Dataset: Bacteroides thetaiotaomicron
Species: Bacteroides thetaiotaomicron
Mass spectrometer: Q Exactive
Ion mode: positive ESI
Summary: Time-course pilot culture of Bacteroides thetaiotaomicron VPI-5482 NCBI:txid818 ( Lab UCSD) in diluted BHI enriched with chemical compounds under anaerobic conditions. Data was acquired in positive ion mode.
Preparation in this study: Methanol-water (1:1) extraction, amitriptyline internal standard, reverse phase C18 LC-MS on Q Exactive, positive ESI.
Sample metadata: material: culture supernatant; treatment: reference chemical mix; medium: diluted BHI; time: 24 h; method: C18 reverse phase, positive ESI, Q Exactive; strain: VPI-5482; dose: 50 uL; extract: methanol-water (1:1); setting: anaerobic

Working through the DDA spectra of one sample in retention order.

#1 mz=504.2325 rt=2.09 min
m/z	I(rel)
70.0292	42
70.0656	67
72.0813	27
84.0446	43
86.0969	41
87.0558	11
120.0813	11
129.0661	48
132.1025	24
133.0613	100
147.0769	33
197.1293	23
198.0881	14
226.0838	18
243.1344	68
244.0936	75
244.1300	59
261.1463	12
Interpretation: Peaks explained: 244.0936 C9H14N3O5+, 133.0613 C4H9N2O3+. Ion C20H34N5O10+, likely [M+H]+ of C20H33N5O10; structure open.

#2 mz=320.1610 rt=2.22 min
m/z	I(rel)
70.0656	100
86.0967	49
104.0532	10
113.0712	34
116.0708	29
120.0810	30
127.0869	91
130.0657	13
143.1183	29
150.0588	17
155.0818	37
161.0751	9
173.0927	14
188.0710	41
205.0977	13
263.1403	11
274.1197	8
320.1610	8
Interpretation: Main product ions: 188.0710 C11H10NO2+, 155.0818 C7H11N2O2+, 127.0869 C6H11N2O+, 113.0712 C5H9N2O+, 86.0967 C5H12N+, 70.0656 C4H8N+. Best ion formula, uncertain: C16H22N3O4+.

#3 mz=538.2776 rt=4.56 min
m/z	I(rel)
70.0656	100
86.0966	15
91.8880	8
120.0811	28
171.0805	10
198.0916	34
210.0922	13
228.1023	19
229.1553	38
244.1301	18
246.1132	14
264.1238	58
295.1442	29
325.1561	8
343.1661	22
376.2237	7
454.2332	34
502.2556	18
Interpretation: Assigned ions: 454.2332 C25H32N3O5+, 295.1442 C18H19N2O2+, 264.1238 C14H18NO4+, 229.1553 C11H21N2O3+, 198.0916 C13H12NO+, 70.0656 C4H8N+. Ion C26H40N3O9+, likely [M+H]+ of C26H39N3O9; structure open.
Candidates for C26H39N3O9 [M+H]+, with the chance of each: 9% CCC(C)C(NC(=O)C1CCCN1C(=O)C(Cc1ccccc1)NCC(=O)C(O)C(O)C(O)CO)C(=O)O (in silico); 7% CC(C)CC(NC(=O)C1CCCN1C(=O)C(Cc1ccccc1)NCC(=O)C(O)C(O)C(O)CO)C(=O)O (in silico); 84% something else

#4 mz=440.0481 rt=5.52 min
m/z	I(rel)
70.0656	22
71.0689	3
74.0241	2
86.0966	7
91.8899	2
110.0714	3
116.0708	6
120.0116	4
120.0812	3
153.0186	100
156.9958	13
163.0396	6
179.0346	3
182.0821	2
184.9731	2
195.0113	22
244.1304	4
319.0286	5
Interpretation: Formula only (level 4): ion C18H18NO8S2+; adduct uncertain.
